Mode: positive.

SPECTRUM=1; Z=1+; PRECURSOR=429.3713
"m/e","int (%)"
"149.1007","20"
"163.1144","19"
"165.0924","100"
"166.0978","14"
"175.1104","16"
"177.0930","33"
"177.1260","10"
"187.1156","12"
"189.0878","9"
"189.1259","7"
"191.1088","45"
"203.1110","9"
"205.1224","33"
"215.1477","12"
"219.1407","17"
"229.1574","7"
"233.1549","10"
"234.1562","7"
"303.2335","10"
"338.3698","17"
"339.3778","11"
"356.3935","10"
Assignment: Composition C29H49O2+; not identified further. Retention time: 9.1 min.

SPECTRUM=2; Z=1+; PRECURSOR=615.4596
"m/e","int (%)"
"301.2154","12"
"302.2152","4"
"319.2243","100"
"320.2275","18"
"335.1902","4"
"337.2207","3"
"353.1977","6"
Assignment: Composition C36H64NaO6+; not identified further. Retention time: 6.1 min.

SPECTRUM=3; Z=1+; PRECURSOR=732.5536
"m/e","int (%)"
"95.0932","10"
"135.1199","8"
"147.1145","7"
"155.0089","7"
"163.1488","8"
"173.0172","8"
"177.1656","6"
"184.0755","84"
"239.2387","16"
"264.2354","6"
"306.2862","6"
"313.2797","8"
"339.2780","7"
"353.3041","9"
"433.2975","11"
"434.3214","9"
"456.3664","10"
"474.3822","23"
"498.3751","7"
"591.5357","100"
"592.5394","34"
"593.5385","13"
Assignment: Composition C40H79NO8P+; not identified further. Retention time: 7.6 min.

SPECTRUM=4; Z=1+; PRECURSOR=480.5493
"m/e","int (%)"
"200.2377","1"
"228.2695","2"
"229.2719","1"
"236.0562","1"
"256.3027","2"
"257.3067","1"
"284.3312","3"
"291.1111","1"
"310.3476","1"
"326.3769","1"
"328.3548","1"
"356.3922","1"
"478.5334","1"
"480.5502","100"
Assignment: Composition C33H70N+; not identified further. Retention time: 8.5 min.

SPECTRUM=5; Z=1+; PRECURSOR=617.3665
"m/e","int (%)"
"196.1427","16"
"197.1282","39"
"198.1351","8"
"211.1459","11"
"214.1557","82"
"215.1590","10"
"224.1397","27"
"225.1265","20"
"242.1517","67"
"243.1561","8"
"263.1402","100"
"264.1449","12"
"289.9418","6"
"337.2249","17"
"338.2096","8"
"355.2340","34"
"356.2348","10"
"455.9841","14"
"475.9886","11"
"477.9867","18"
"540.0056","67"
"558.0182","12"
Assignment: Ion C31H49N6O7+, likely [M+H]+ of C31H48N6O7; structure open. Class: Polypeptides. Retention time: 3.8 min.

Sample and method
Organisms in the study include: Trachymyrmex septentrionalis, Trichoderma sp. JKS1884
Mass spectrometer: maXis
This injection: time: day 4; treatment: Trichoderma sp. JKS1884; extract: dichloromethane:methanol 2:1; material: fungus garden
Project: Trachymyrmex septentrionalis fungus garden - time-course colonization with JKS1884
